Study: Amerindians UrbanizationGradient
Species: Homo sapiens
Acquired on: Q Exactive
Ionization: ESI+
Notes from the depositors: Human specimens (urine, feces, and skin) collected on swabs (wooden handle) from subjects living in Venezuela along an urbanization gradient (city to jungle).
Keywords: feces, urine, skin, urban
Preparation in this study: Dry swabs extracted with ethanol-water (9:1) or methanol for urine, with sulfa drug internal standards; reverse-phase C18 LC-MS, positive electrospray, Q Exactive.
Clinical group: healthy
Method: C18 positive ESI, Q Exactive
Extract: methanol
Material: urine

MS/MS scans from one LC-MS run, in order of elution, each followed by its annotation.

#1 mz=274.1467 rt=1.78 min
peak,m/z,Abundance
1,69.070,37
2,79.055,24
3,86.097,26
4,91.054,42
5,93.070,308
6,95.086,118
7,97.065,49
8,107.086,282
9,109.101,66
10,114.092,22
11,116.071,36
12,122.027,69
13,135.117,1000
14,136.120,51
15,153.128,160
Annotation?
The ion is C13H24NO3S+.
Peak assignments: 91.054: C7H7+ loss of C6H17NO3S; 93.070: C7H9+ loss of C6H15NO3S; 95.086: C7H11+ loss of C6H13NO3S; 97.065: C6H9O+ loss of C7H15NO2S; 107.086: C8H11+ loss of C5H13NO3S; 109.101: C8H13+ loss of C5H11NO3S; 122.027: C3H8NO2S+ loss of C10H16O; 135.117: C10H15+ loss of C3H9NO3S; 153.128: C10H17O+ loss of C3H7NO2S

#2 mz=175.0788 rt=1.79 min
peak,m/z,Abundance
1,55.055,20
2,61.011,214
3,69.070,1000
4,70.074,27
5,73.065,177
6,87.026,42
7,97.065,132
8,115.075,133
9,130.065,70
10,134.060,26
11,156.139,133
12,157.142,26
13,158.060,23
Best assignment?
The ion is C8H15O2S+.
Peak assignments: 61.011: C2H5S+ loss of C6H10O2; 69.070: C5H9+ loss of C3H6O2S; 73.065: C4H9O+ loss of C4H6OS; 87.026: C4H7S+ loss of C4H8O2; 97.065: C6H9O+ loss of C2H6OS; 115.075: C6H11O2+ loss of C2H4S

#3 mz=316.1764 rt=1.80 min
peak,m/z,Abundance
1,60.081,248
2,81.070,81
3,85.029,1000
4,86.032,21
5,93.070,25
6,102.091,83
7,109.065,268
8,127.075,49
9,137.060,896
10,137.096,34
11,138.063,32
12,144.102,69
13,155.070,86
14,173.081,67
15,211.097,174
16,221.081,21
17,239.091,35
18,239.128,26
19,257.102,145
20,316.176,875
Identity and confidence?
CAR 8:2;O2, C15H25NO6, [M+H]+; acylcarnitine by its class-specific fragments.
Peak assignments: 60.081: C3H10N+; 81.070: C6H9+; 85.029: C4H5O2+; 102.091: C5H12NO+; 109.065: C7H9O+; 127.075: C7H11O2+ loss of C8H15NO4; 137.060: C8H9O2+ loss of C7H17NO4; 144.102: C7H14NO2+ loss of C8H12O4; 155.070: C8H11O3+ loss of C7H15NO3; 173.081: C8H13O4+ loss of C7H13NO2; 211.097: C11H15O4+ loss of C4H11NO2; 257.102: C12H17O6+ loss of C3H9N; 316.176: C15H26NO6+ (precursor)

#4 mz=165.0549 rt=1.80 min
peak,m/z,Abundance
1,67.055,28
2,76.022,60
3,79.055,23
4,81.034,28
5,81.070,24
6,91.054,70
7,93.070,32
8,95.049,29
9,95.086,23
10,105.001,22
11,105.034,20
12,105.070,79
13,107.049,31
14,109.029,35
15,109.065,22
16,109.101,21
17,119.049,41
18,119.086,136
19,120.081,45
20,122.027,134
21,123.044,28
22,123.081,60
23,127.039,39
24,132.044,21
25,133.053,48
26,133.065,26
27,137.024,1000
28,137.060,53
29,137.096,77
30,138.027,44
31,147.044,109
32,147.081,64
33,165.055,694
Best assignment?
The ion is C9H9O3+. Possibly formed in the source.
Peak assignments: 91.054: C7H7+ loss of C2H2O3; 119.049: C8H7O+ loss of CH2O2; 137.024: C7H5O3+ loss of C2H4; 137.060: C8H9O2+ loss of CO; 147.044: C9H7O2+ loss of H2O; 165.055: C9H9O3+ (precursor)

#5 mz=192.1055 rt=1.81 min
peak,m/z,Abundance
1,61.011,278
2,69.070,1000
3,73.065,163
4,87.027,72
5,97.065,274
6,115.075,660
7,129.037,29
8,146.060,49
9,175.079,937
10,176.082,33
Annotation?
The ion is C8H18NO2S+.
Peak assignments: 61.011: C2H5S+ loss of C6H13NO2; 69.070: C5H9+ loss of C3H9NO2S; 73.065: C4H9O+ loss of C4H9NOS; 87.027: C4H7S+ loss of C4H11NO2; 97.065: C6H9O+ loss of C2H9NOS; 115.075: C6H11O2+ loss of C2H7NS; 175.079: C8H15O2S+ loss of NH3

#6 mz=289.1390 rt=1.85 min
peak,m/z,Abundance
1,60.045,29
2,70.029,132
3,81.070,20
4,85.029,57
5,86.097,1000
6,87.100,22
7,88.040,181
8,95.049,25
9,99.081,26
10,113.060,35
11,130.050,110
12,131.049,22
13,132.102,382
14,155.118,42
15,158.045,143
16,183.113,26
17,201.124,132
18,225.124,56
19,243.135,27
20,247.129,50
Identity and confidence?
C12H21N2O6+; most likely C12H20N2O6 as [M+H]+. No structure assigned. Likely class: Carboxylic acids and derivatives.
Peak assignments: 70.029: C3H4NO+; 85.029: C4H5O2+; 86.097: C5H12N+; 88.040: C3H6NO2+; 130.050: C5H8NO3+ loss of C7H13NO3; 132.102: C6H14NO2+ loss of C6H7NO4; 155.118: C8H15N2O+ loss of C4H6O5; 158.045: C6H8NO4+ loss of C6H13NO2; 201.124: C9H17N2O3+ loss of C3H4O3; 225.124: C11H17N2O3+ loss of CH2O2 + H2O; 247.129: C10H19N2O5+ loss of C2H2O

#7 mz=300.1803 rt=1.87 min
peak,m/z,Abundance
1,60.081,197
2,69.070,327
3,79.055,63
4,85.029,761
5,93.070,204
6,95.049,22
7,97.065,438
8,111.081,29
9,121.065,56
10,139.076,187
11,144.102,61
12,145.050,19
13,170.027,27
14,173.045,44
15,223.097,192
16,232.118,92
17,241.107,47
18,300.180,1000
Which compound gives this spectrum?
[M+H]+ of CAR 8:2;O, C15H25NO5 (rule-based lipid annotation). The places of the oxygens and of any double bond are not determined.
Peak assignments: 60.081: C3H10N+; 69.070: C5H9+; 79.055: C6H7+; 85.029: C4H5O2+; 93.070: C7H9+; 97.065: C6H9O+; 121.065: C8H9O+ loss of C7H17NO4; 139.076: C8H11O2+ loss of C7H15NO3; 144.102: C7H14NO2+ loss of C8H12O3; 173.045: C7H9O5+ loss of C8H17N; 223.097: C12H15O4+ loss of C3H11NO; 232.118: C10H18NO5+ loss of C5H8; 241.107: C12H17O5+ loss of C3H9N; 300.180: C15H26NO5+ (precursor)

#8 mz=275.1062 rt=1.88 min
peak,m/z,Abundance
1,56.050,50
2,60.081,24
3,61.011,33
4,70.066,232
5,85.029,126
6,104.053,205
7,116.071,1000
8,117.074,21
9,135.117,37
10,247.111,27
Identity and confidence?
C11H19N2O4S+; most likely C11H18N2O4S as [M+H]+. No structure assigned. Likely class: Carboxylic acids and derivatives.
Possible structures for C11H18N2O4S [M+H]+ (probability): CSCCC(NC=O)C(=O)N1CCCC1C(=O)O (in silico): 0.23; something else: 0.77
Peak assignments: 56.050: C3H6N+; 70.066: C4H8N+; 85.029: C4H5O2+ loss of C7H14N2O2S; 104.053: C4H10NS+ loss of C7H9NO4; 116.071: C5H10NO2+ loss of C6H9NO2S

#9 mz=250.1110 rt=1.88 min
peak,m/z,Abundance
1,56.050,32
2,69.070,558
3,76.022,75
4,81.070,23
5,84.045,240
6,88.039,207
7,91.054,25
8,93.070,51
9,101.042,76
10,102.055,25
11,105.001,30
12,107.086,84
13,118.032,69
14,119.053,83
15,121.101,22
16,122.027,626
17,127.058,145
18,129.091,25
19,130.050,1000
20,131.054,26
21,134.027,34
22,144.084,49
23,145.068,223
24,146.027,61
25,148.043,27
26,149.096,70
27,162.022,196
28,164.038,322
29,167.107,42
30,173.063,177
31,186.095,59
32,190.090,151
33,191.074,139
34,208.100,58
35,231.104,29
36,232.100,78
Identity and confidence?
C10H20NO4S+; most likely C10H19NO4S as [M+H]+. No structure assigned. Likely class: Carboxylic acids and derivatives.
Possible structures for C10H19NO4S [M+H]+ (probability): CCCC(O)CSCC(NC(C)=O)C(=O)O (in silico): 0.15; CC(=O)NC(CSCCC(C)(C)O)C(=O)O: 0.04; something else: 0.81
Peak assignments: 69.070: C5H9+ loss of C5H11NO4S; 76.022: C2H6NS+ loss of C8H14O4; 84.045: C4H6NO+ loss of C6H14O3S; 88.039: C3H6NO2+ loss of C7H14O2S; 93.070: C7H9+ loss of C3H11NO4S; 101.042: C5H9S+ loss of C5H11NO4; 107.086: C8H11+ loss of C2H9NO4S; 118.032: C4H8NOS+ loss of C6H12O3; 119.053: C5H11OS+ loss of C5H9NO3; 122.027: C3H8NO2S+ loss of C7H12O2; 127.058: C7H11S+ loss of C3H9NO4; 130.050: C5H8NO3+ loss of C5H12OS; 144.084: C7H14NS+ loss of C3H6O4; 145.068: C7H13OS+ loss of C3H7NO3; 146.027: C5H8NO2S+ loss of C5H12O2; 149.096: C10H13O+ loss of H7NO3S; 162.022: C5H8NO3S+ loss of C5H12O; 164.038: C5H10NO3S+ loss of C5H10O; 167.107: C10H15O2+ loss of H5NO2S; 173.063: C8H13O2S+ loss of C2H7NO2; 186.095: C9H16NOS+ loss of CH2O2 + H2O; 190.090: C8H16NO2S+ loss of C2H4O2; 191.074: C8H15O3S+ loss of C2H5NO; 208.100: C8H18NO3S+ loss of C2H2O; 232.100: C10H18NO3S+ loss of H2O

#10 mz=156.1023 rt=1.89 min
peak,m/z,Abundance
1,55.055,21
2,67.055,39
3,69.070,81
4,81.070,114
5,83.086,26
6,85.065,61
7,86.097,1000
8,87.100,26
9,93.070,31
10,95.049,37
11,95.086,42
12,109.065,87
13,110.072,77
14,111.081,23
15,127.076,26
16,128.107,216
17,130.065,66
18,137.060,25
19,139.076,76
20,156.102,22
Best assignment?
The ion is C8H14NO2+.
Possible structures (probability): N-Acetyl-allo-isoleucine, CCC(C)C(NC(C)=O)C(=O)O as [M+H-H2O]+: 0.12; 4-butyl-2-methyl-4H-1,3-oxazol-5-one, CCCCC1N=C(C)OC1=O as [M+H]+: 0.07; N-acetyl-l-leucine, CC(=O)NC(CC(C)C)C(=O)O as [M+H-H2O]+: 0.06; 4-[(2S)-butan-2-yl]-2-methyl-4H-1,3-oxazol-5-one, CCC(C)C1N=C(C)OC1=O as [M+H]+: 0.05; 2-methyl-4-(2-methylpropyl)-4H-1,3-oxazol-5-one, CC1=NC(CC(C)C)C(=O)O1 as [M+H]+: 0.04; something else: 0.66
Peak assignments: 69.070: C5H9+ loss of C3H5NO2; 81.070: C6H9+ loss of C2H5NO2; 85.065: C5H9O+ loss of C3H5NO; 86.097: C5H12N+ loss of C3H2O2; 95.086: C7H11+ loss of CH3NO2; 109.065: C7H9O+ loss of CH5NO; 128.107: C7H14NO+ loss of CO; 139.076: C8H11O2+ loss of NH3; 156.102: C8H14NO2+ (precursor)

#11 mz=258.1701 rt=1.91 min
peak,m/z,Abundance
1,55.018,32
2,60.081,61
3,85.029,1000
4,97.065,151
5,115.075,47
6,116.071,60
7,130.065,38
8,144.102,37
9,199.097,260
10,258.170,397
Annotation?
acylcarnitine; CAR 6:1; C13H23NO4; [M+H]+. Double-bond position and branching are not determined.
Peak assignments: 60.081: C3H10N+ loss of C10H14O4; 85.029: C4H5O2+ loss of C9H19NO2; 97.065: C6H9O+ loss of C7H15NO3; 115.075: C6H11O2+ loss of C7H13NO2; 116.071: C5H10NO2+ loss of C8H14O2; 199.097: C10H15O4+ loss of C3H9N; 258.170: C13H24NO4+ (precursor)

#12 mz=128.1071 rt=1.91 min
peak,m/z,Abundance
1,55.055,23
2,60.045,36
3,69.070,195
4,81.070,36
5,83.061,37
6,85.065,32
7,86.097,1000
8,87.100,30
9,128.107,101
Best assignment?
The ion is C7H14NO+.
Possible structures for C7H13NO [M+H]+ (probability): N-pent-4-enylacetamide, C=CCCCNC(C)=O: 0.16; N-[(E)-pent-2-en-2-yl]acetamide, CCC=C(C)NC(C)=O: 0.03; something else: 0.81
Peak assignments: 69.070: C5H9+ loss of C2H5NO; 86.097: C5H12N+ loss of C2H2O; 128.107: C7H14NO+ (precursor)
